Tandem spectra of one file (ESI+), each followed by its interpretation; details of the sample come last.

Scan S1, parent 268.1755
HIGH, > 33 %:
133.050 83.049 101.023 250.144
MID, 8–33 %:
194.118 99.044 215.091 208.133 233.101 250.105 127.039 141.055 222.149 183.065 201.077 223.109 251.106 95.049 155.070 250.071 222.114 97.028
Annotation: Composition C11H26NO6+; not identified further. This ion alone may not settle the call. Confidence 0.98. Retention time: 93 s.
Peaks: m/z 155.070 C8H11O3+ loss of C3H15NO3 | m/z 141.055 C7H9O3+ loss of C4H17NO3 | m/z 133.050 C5H9O4+ loss of C6H17NO2 | m/z 127.039 C6H7O3+ loss of C5H19NO3 | m/z 101.023 C4H5O3+ loss of C7H21NO3 | m/z 99.044 C5H7O2+ loss of C6H19NO4 | m/z 97.028 C5H5O2+ loss of C6H21NO4 | m/z 95.049 C6H7O+ loss of C5H19NO5 | m/z 83.049 C5H7O+ loss of C6H19NO5

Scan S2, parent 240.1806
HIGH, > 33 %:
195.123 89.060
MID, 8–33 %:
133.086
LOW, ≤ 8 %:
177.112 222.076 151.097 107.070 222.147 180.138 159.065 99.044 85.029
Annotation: C10H26NO5+; most likely C10H22O5 as [M+NH4]+. No structure assigned. Class: Organooxygen compounds. Confidence 0.94. Retention time: 102 s.
Peaks: m/z 195.123 C8H19O5+ loss of C2H7N | m/z 177.112 C8H17O4+ loss of C2H9NO | m/z 151.097 C6H15O4+ loss of C4H11NO | m/z 107.070 C4H11O3+ loss of C6H15NO2 | m/z 89.060 C4H9O2+ loss of C6H17NO3
Ranked candidates for C10H22O5 [M+NH4]+: 3,6,9,12-Tetraoxatetradecan-1-ol, CCOCCOCCOCCOCCO, p=43% | not listed, p=57%

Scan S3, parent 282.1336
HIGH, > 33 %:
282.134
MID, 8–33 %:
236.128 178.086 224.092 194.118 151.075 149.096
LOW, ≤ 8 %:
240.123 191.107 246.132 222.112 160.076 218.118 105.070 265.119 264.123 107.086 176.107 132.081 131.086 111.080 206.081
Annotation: C14H20NO5+; most likely C14H19NO5 as [M+H]+. No structure assigned. Class: Carboxylic acids and derivatives. Confidence 0.95. Retention time: 123 s.
Peaks: m/z 282.134 precursor | m/z 264.123 C14H18NO4+ loss of H2O | m/z 240.123 C12H18NO4+ loss of C2H2O | m/z 236.128 C13H18NO3+ loss of CH2O2 | m/z 224.092 C11H14NO4+ loss of C3H6O | m/z 222.112 C12H16NO3+ loss of C2H4O2 | m/z 218.118 C13H16NO2+ loss of CH2O2 + H2O | m/z 206.081 C11H12NO3+ loss of C3H8O2 | m/z 194.118 C11H16NO2+ loss of C3H4O3 | m/z 191.107 C12H15O2+ loss of C2H5NO3 | m/z 178.086 C10H12NO2+ loss of C4H8O3 | m/z 176.107 C11H14NO+ loss of C3H6O4 | m/z 160.076 C10H10NO+ loss of C4H10O4 | m/z 151.075 C9H11O2+ loss of C5H9NO3 | m/z 149.096 C10H13O+ loss of C4H7NO4 | m/z 132.081 C9H10N+ loss of C5H10O5 | m/z 131.086 C10H11+ loss of C4H9NO5 | m/z 111.080 C7H11O+ loss of C7H9NO4 | m/z 107.086 C8H11+ loss of C6H9NO5 | m/z 105.070 C8H9+ loss of C6H11NO5
Ranked candidates for C14H19NO5 [M+H]+: CC(=O)C=CC=C(C)C1CNC(C(=O)O)C1CC(=O)O (in silico), p=22% | not listed, p=78%

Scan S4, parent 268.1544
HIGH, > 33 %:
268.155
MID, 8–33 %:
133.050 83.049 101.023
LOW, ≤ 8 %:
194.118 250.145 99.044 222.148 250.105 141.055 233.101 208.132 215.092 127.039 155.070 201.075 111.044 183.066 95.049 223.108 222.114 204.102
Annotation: Composition C14H22NO4+; not identified further. Confidence 1.00. Retention time: 94 s.
Peaks: m/z 268.155 precursor | m/z 250.145 C14H20NO3+ loss of H2O | m/z 222.148 C13H20NO2+ loss of CH2O2 | m/z 208.132 C12H18NO2+ loss of C2H4O2 | m/z 204.102 C12H14NO2+ loss of C2H8O2 | m/z 194.118 C11H16NO2+ loss of C3H6O2 | m/z 183.066 C9H11O4+ loss of C5H11N | m/z 155.070 C8H11O3+ loss of C6H11NO | m/z 141.055 C7H9O3+ loss of C7H13NO | m/z 133.050 C5H9O4+ loss of C9H13N | m/z 127.039 C6H7O3+ loss of C8H15NO | m/z 111.044 C6H7O2+ loss of C8H15NO2 | m/z 101.023 C4H5O3+ loss of C10H17NO | m/z 99.044 C5H7O2+ loss of C9H15NO2 | m/z 95.049 C6H7O+ loss of C8H15NO3 | m/z 83.049 C5H7O+ loss of C9H15NO3

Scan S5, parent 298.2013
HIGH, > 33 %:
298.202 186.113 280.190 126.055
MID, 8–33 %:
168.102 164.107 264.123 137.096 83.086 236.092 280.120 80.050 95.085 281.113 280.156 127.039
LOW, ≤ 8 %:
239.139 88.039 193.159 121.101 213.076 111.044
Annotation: Composition C16H28NO4+; not identified further. Confidence 1.00. Retention time: 129 s.
Peaks: m/z 298.202 precursor | m/z 280.190 C16H26NO3+ loss of H2O | m/z 193.159 C13H21O+ loss of C3H7NO3 | m/z 186.113 C9H16NO3+ loss of C7H12O | m/z 168.102 C9H14NO2+ loss of C7H14O2 | m/z 164.107 C10H14NO+ loss of C6H14O3 | m/z 137.096 C9H13O+ loss of C7H15NO3 | m/z 127.039 C6H7O3+ loss of C10H21NO | m/z 126.055 C6H8NO2+ loss of C10H20O2 | m/z 121.101 C9H13+ loss of C7H15NO4 | m/z 111.044 C6H7O2+ loss of C10H21NO2 | m/z 95.085 C7H11+ | m/z 88.039 C3H6NO2+ | m/z 83.086 C6H11+ | m/z 80.050 C5H6N+

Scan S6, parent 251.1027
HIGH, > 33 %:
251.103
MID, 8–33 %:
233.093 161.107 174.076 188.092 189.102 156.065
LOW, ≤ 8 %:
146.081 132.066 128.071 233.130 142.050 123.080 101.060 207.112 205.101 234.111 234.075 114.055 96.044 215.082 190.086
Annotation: Composition C12H15N2O4+; not identified further. Confidence 0.99. Retention time: 93 s.
Peaks: m/z 251.103 precursor | m/z 233.093 C12H13N2O3+ loss of H2O | m/z 215.082 C12H11N2O2+ loss of 2 H2O | m/z 207.112 C11H15N2O2+ loss of CO2 | m/z 190.086 C11H12NO2+ loss of CH3NO2 | m/z 189.102 C11H13N2O+ loss of CH2O3 | m/z 174.076 C7H12NO4+ loss of C5H3N | m/z 161.107 C10H13N2+ loss of C2H2O4 | m/z 156.065 C7H10NO3+ loss of C5H5NO | m/z 146.081 C6H12NO3+ loss of C6H3NO | m/z 142.050 C6H8NO3+ loss of C6H7NO | m/z 132.066 C5H10NO3+ loss of C7H5NO | m/z 128.071 C6H10NO2+ loss of C6H5NO2 | m/z 123.080 C8H11O+ loss of C4H4N2O3 | m/z 114.055 C5H8NO2+ loss of C7H7NO2 | m/z 101.060 C5H9O2+ loss of C7H6N2O2 | m/z 96.044 C5H6NO+ loss of C7H9NO3

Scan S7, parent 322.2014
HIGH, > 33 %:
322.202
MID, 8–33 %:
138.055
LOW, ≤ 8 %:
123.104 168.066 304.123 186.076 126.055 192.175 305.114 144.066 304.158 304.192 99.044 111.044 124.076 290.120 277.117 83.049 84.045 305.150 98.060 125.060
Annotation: Composition C18H28NO4+; not identified further. Confidence 0.99. Retention time: 131 s.
Peaks: m/z 322.202 precursor | m/z 192.175 C13H22N+ loss of C5H6O4 | m/z 186.076 C8H12NO4+ loss of C10H16 | m/z 168.066 C8H10NO3+ loss of C10H18O | m/z 144.066 C6H10NO3+ loss of C12H18O | m/z 138.055 C7H8NO2+ loss of C11H20O2 | m/z 126.055 C6H8NO2+ loss of C12H20O2 | m/z 125.060 C7H9O2+ loss of C11H19NO2 | m/z 124.076 C7H10NO+ loss of C11H18O3 | m/z 111.044 C6H7O2+ | m/z 99.044 C5H7O2+ | m/z 98.060 C5H8NO+ | m/z 84.045 C4H6NO+ | m/z 83.049 C5H7O+

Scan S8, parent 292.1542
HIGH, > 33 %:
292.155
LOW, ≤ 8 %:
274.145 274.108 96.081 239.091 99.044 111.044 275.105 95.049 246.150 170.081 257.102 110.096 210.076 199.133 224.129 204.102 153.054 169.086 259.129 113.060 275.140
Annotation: Composition C16H22NO4+; not identified further. Confidence 0.98. Retention time: 118 s.
Peaks: m/z 292.155 precursor | m/z 274.145 C16H20NO3+ loss of H2O | m/z 246.150 C15H20NO2+ loss of CH2O2 | m/z 224.129 C12H18NO3+ loss of C4H4O | m/z 210.076 C10H12NO4+ loss of C6H10 | m/z 204.102 C12H14NO2+ loss of C4H8O2 | m/z 199.133 C11H19O3+ loss of C5H3NO | m/z 170.081 C8H12NO3+ loss of C8H10O | m/z 169.086 C9H13O3+ loss of C7H9NO | m/z 153.054 C8H9O3+ loss of C8H13NO | m/z 113.060 C6H9O2+ loss of C10H13NO2 | m/z 111.044 C6H7O2+ loss of C10H15NO2 | m/z 110.096 C7H12N+ loss of C9H10O4 | m/z 99.044 C5H7O2+ loss of C11H15NO2 | m/z 96.081 C6H10N+ loss of C10H12O4 | m/z 95.049 C6H7O+ loss of C10H15NO3
Ranked candidates for C16H21NO4 [M+H]+: O=C1CC2CC3C(=O)C4(O)N5CCCC13C4(C2)C(O)CC5, p=6% | O=C1C=C2C(O)(CCCN3CCC4=CCC(O)CC423)CO1, p=4% | not listed, p=90%

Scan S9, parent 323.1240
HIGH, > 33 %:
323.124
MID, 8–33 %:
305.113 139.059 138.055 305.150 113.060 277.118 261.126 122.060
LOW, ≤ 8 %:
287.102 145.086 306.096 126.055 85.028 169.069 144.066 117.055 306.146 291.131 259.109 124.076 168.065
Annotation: Composition C15H19N2O6+; not identified further. Confidence 0.98. Retention time: 122 s.
Peaks: m/z 323.124 precursor | m/z 305.113 C15H17N2O5+ loss of H2O | m/z 287.102 C15H15N2O4+ loss of 2 H2O | m/z 277.118 C14H17N2O4+ loss of CH2O2 | m/z 259.109 C14H15N2O3+ loss of CH2O2 + H2O | m/z 168.065 C8H10NO3+ loss of C7H9NO3 | m/z 145.086 C7H13O3+ loss of C8H6N2O3 | m/z 144.066 C6H10NO3+ loss of C9H9NO3 | m/z 138.055 C7H8NO2+ loss of C8H11NO4 | m/z 126.055 C6H8NO2+ loss of C9H11NO4 | m/z 124.076 C7H10NO+ loss of C8H9NO5 | m/z 122.060 C7H8NO+ | m/z 117.055 C5H9O3+ | m/z 113.060 C6H9O2+ | m/z 85.028 C4H5O2+

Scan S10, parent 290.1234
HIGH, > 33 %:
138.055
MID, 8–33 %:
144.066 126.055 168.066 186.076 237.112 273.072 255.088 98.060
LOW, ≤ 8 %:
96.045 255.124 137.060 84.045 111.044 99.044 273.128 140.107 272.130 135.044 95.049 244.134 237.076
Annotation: Composition C12H20NO7+; not identified further. Class: Organooxygen compounds. Confidence 1.00. Retention time: 128 s.
Peaks: m/z 237.076 C12H13O5+ loss of 2 H2O + NH3 | m/z 186.076 C8H12NO4+ loss of C4H8O3 | m/z 168.066 C8H10NO3+ loss of C4H10O4 | m/z 144.066 C6H10NO3+ loss of C6H10O4 | m/z 140.107 C8H14NO+ loss of C4H6O6 | m/z 138.055 C7H8NO2+ loss of C5H12O5 | m/z 137.060 C8H9O2+ loss of C4H11NO5 | m/z 135.044 C8H7O2+ loss of C4H13NO5 | m/z 126.055 C6H8NO2+ loss of C6H12O5 | m/z 111.044 C6H7O2+ loss of C6H13NO5 | m/z 99.044 C5H7O2+ loss of C7H13NO5 | m/z 98.060 C5H8NO+ loss of C7H12O6 | m/z 96.045 C5H6NO+ loss of C7H14O6 | m/z 95.049 C6H7O+ loss of C6H13NO6 | m/z 84.045 C4H6NO+
Ranked candidates for C12H19NO7 [M+H]+: C=C(C)C(=O)OC1OC(CO)C(O)C(O)C1NC(C)=O, p=13% | CC(=O)N(C(=O)C1CC1)C1C(O)OC(CO)C(O)C1O (in silico), p=4% | C=C(C)C(=O)OCC1OC(O)C(NC(C)=O)C(O)C1O, p=3% | not listed, p=80%

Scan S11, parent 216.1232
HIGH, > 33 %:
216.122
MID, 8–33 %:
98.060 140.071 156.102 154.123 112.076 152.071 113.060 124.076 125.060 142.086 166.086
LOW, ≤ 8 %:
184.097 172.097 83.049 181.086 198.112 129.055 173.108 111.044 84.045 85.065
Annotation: Composition C10H18NO4+; not identified further. Confidence 1.00. Retention time: 135 s.
Peaks: m/z 216.122 precursor | m/z 198.112 C10H16NO3+ loss of H2O | m/z 184.097 C9H14NO3+ loss of CH4O | m/z 181.086 C10H13O3+ loss of H2O + NH3 | m/z 172.097 C8H14NO3+ loss of C2H4O | m/z 166.086 C9H12NO2+ loss of CH6O2 | m/z 156.102 C8H14NO2+ loss of C2H4O2 | m/z 154.123 C9H16NO+ loss of CH2O3 | m/z 152.071 C8H10NO2+ loss of C2H8O2 | m/z 142.086 C7H12NO2+ loss of C3H6O2 | m/z 140.071 C7H10NO2+ loss of C3H8O2 | m/z 129.055 C6H9O3+ loss of C4H9NO | m/z 125.060 C7H9O2+ loss of C3H9NO2 | m/z 124.076 C7H10NO+ loss of C3H8O3 | m/z 113.060 C6H9O2+ loss of C4H9NO2 | m/z 112.076 C6H10NO+ loss of C4H8O3 | m/z 111.044 C6H7O2+ loss of C4H11NO2 | m/z 98.060 C5H8NO+ loss of C5H10O3 | m/z 85.065 C5H9O+ loss of C5H9NO3 | m/z 84.045 C4H6NO+ loss of C6H12O3 | m/z 83.049 C5H7O+ loss of C5H11NO3

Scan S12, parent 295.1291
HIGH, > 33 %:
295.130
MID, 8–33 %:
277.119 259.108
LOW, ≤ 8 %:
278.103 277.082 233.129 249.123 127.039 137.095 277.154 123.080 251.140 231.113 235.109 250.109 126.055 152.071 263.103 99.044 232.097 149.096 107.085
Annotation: Composition C14H19N2O5+; not identified further. Confidence 1.00. Retention time: 105 s.
Peaks: m/z 295.130 precursor | m/z 278.103 C14H16NO5+ loss of NH3 | m/z 277.119 C14H17N2O4+ loss of H2O | m/z 263.103 C13H15N2O4+ loss of CH4O | m/z 259.108 C14H15N2O3+ loss of 2 H2O | m/z 251.140 C13H19N2O3+ loss of CO2 | m/z 249.123 C13H17N2O3+ loss of CH2O2 | m/z 235.109 C12H15N2O3+ loss of C2H4O2 | m/z 233.129 C13H17N2O2+ loss of CH2O3 | m/z 232.097 C13H14NO3+ loss of CH5NO2 | m/z 231.113 C13H15N2O2+ loss of CH2O2 + H2O | m/z 152.071 C8H10NO2+ loss of C6H9NO3 | m/z 149.096 C10H13O+ loss of C4H6N2O4 | m/z 127.039 C6H7O3+ loss of C8H12N2O2 | m/z 126.055 C6H8NO2+ loss of C8H11NO3 | m/z 123.080 C8H11O+ loss of C6H8N2O4 | m/z 107.085 C8H11+ loss of C6H8N2O5 | m/z 99.044 C5H7O2+ loss of C9H12N2O3

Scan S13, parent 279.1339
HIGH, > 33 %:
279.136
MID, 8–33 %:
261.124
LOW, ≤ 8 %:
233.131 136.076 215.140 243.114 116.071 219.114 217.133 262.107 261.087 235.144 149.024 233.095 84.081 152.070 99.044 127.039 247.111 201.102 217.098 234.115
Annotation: Composition C14H19N2O4+; not identified further. Confidence 0.99. Retention time: 124 s.
Peaks: m/z 279.136 precursor | m/z 261.124 C14H17N2O3+ loss of H2O | m/z 243.114 C14H15N2O2+ loss of 2 H2O | m/z 235.144 C13H19N2O2+ loss of CO2 | m/z 219.114 C12H15N2O2+ loss of C2H4O2 | m/z 217.133 C13H17N2O+ loss of CH2O3 | m/z 217.098 C12H13N2O2+ loss of C2H6O2 | m/z 201.102 C12H13N2O+ loss of C2H6O3 | m/z 152.070 C8H10NO2+ loss of C6H9NO2 | m/z 149.024 C8H5O3+ loss of C6H14N2O | m/z 136.076 C8H10NO+ loss of C6H9NO3 | m/z 127.039 C6H7O3+ loss of C8H12N2O | m/z 116.071 C5H10NO2+ loss of C9H9NO2 | m/z 99.044 C5H7O2+ loss of C9H12N2O2 | m/z 84.081 C5H10N+ loss of C9H9NO4

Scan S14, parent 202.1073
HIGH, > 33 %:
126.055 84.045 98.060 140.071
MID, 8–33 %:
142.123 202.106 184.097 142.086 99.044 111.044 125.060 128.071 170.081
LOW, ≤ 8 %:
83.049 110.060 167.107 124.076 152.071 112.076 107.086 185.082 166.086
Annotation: Composition C9H16NO4+; not identified further. Confidence 1.00. Retention time: 116 s.
Peaks: m/z 202.106 precursor | m/z 184.097 C9H14NO3+ loss of H2O | m/z 170.081 C8H12NO3+ loss of CH4O | m/z 152.071 C8H10NO2+ loss of CH6O2 | m/z 142.086 C7H12NO2+ loss of C2H4O2 | m/z 140.071 C7H10NO2+ loss of C2H6O2 | m/z 128.071 C6H10NO2+ loss of C3H6O2 | m/z 126.055 C6H8NO2+ loss of C3H8O2 | m/z 125.060 C7H9O2+ loss of C2H7NO2 | m/z 124.076 C7H10NO+ loss of C2H6O3 | m/z 112.076 C6H10NO+ loss of C3H6O3 | m/z 111.044 C6H7O2+ loss of C3H9NO2 | m/z 110.060 C6H8NO+ loss of C3H8O3 | m/z 107.086 C8H11+ loss of CH5NO4 | m/z 99.044 C5H7O2+ loss of C4H9NO2 | m/z 98.060 C5H8NO+ loss of C4H8O3 | m/z 84.045 C4H6NO+ loss of C5H10O3 | m/z 83.049 C5H7O+ loss of C4H9NO3

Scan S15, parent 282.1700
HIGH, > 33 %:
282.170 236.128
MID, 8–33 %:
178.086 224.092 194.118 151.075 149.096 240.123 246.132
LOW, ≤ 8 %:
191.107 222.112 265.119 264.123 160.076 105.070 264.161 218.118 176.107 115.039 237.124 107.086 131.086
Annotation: Composition C15H24NO4+; not identified further. Confidence 1.00. Retention time: 121 s.
Peaks: m/z 282.170 precursor | m/z 240.123 C12H18NO4+ loss of C3H6 | m/z 236.128 C13H18NO3+ loss of C2H6O | m/z 224.092 C11H14NO4+ loss of C4H10 | m/z 222.112 C12H16NO3+ loss of C3H8O | m/z 218.118 C13H16NO2+ loss of C2H8O2 | m/z 194.118 C11H16NO2+ loss of C4H8O2 | m/z 191.107 C12H15O2+ loss of C3H9NO2 | m/z 178.086 C10H12NO2+ loss of C5H12O2 | m/z 176.107 C11H14NO+ loss of C4H10O3 | m/z 151.075 C9H11O2+ loss of C6H13NO2 | m/z 149.096 C10H13O+ loss of C5H11NO3 | m/z 131.086 C10H11+ loss of C5H13NO4 | m/z 115.039 C5H7O3+ loss of C10H17NO | m/z 107.086 C8H11+ loss of C7H13NO4 | m/z 105.070 C8H9+ loss of C7H15NO4

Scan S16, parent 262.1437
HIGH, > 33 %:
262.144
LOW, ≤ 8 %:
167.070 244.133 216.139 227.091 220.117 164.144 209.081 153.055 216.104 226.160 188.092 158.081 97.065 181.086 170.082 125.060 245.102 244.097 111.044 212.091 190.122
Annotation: Composition C15H20NO3+; not identified further. Confidence 0.91. Retention time: 117 s.
Peaks: m/z 262.144 precursor | m/z 244.133 C15H18NO2+ loss of H2O | m/z 216.139 C14H18NO+ loss of CH2O2 | m/z 190.122 C12H16NO+ loss of C3H4O2 | m/z 181.086 C10H13O3+ loss of C5H7N | m/z 170.082 C8H12NO3+ loss of C7H8 | m/z 167.070 C9H11O3+ loss of C6H9N | m/z 164.144 C11H18N+ loss of C4H2O3 | m/z 158.081 C7H12NO3+ loss of C8H8 | m/z 153.055 C8H9O3+ loss of C7H11N | m/z 125.060 C7H9O2+ loss of C8H11NO | m/z 111.044 C6H7O2+ loss of C9H13NO | m/z 97.065 C6H9O+ loss of C9H11NO2
Ranked candidates for C15H19NO3 [M+H]+: O=C1C=C2C(CCN3C(=O)CC4CCCCC243)CO1, p=10% | not listed, p=90%

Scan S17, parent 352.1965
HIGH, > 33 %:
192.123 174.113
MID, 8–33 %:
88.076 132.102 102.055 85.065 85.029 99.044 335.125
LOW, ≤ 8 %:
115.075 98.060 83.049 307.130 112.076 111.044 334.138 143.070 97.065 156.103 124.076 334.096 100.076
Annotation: C15H30NO8+; most likely C15H29NO8 as [M+H]+. No structure assigned. Class: Organooxygen compounds. Confidence 0.98. Retention time: 111 s.
Peaks: m/z 192.123 C8H18NO4+ loss of C7H12O4 | m/z 174.113 C8H16NO3+ loss of C7H14O5 | m/z 143.070 C7H11O3+ | m/z 132.102 C6H14NO2+ | m/z 115.075 C6H11O2+ | m/z 112.076 C6H10NO+ | m/z 111.044 C6H7O2+ | m/z 102.055 C4H8NO2+ | m/z 99.044 C5H7O2+ | m/z 98.060 C5H8NO+ | m/z 88.076 C4H10NO+ | m/z 85.065 C5H9O+ | m/z 85.029 C4H5O2+ | m/z 83.049 C5H7O+

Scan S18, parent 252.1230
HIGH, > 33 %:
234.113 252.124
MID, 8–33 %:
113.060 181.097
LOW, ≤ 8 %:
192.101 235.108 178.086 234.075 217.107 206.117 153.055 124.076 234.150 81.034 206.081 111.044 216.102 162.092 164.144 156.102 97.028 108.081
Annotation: Composition C13H18NO4+; not identified further. Confidence 1.00. Retention time: 132 s.
Peaks: m/z 252.124 precursor | m/z 234.113 C13H16NO3+ loss of H2O | m/z 206.117 C12H16NO2+ loss of CH2O2 | m/z 206.081 C11H12NO3+ loss of C2H6O | m/z 192.101 C11H14NO2+ loss of C2H4O2 | m/z 178.086 C10H12NO2+ loss of C3H6O2 | m/z 153.055 C8H9O3+ loss of C5H9NO | m/z 124.076 C7H10NO+ loss of C6H8O3 | m/z 113.060 C6H9O2+ loss of C7H9NO2 | m/z 81.034 C5H5O+ loss of C8H13NO3

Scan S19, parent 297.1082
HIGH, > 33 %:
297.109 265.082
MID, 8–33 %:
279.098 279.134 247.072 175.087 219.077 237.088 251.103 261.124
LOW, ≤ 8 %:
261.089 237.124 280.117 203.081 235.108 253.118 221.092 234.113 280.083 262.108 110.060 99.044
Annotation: C13H17N2O6+; most likely C13H16N2O6 as [M+H]+. No structure assigned. Confidence 0.83. Retention time: 95 s.
Peaks: m/z 297.109 precursor | m/z 279.098 C13H15N2O5+ loss of H2O | m/z 265.082 C12H13N2O5+ loss of CH4O | m/z 253.118 C12H17N2O4+ loss of CO2 | m/z 251.103 C12H15N2O4+ loss of CH2O2 | m/z 247.072 C12H11N2O4+ loss of CH6O2 | m/z 237.088 C11H13N2O4+ loss of C2H4O2 | m/z 235.108 C12H15N2O3+ loss of CH2O3 | m/z 221.092 C11H13N2O3+ loss of C2H4O3 | m/z 219.077 C11H11N2O3+ loss of C2H6O3 | m/z 203.081 C11H11N2O2+ loss of C2H6O4 | m/z 175.087 C10H11N2O+ loss of C3H6O5 | m/z 110.060 C6H8NO+ loss of C7H9NO5 | m/z 99.044 C5H7O2+ loss of C8H10N2O4

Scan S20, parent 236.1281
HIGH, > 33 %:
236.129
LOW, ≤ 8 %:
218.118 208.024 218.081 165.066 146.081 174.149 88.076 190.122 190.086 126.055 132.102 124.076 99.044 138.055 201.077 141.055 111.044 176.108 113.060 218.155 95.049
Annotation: Composition C13H18NO3+; not identified further. Confidence 1.00. Retention time: 90 s.
Peaks: m/z 236.129 precursor | m/z 218.118 C13H16NO2+ loss of H2O | m/z 190.122 C12H16NO+ loss of CH2O2 | m/z 190.086 C11H12NO2+ loss of C2H6O | m/z 176.108 C11H14NO+ loss of C2H4O2 | m/z 146.081 C6H12NO3+ loss of C7H6 | m/z 141.055 C7H9O3+ loss of C6H9N | m/z 138.055 C7H8NO2+ loss of C6H10O | m/z 132.102 C6H14NO2+ loss of C7H4O | m/z 126.055 C6H8NO2+ loss of C7H10O | m/z 124.076 C7H10NO+ loss of C6H8O2 | m/z 113.060 C6H9O2+ loss of C7H9NO | m/z 111.044 C6H7O2+ loss of C7H11NO | m/z 99.044 C5H7O2+ loss of C8H11NO | m/z 95.049 C6H7O+ loss of C7H11NO2 | m/z 88.076 C4H10NO+ loss of C9H8O2

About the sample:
Acquired on: Q Exactive
Study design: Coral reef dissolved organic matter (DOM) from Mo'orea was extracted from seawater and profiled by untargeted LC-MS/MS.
Method: Q Exactive LC-MS/MS, PPL extract
Run type: standard
Dataset: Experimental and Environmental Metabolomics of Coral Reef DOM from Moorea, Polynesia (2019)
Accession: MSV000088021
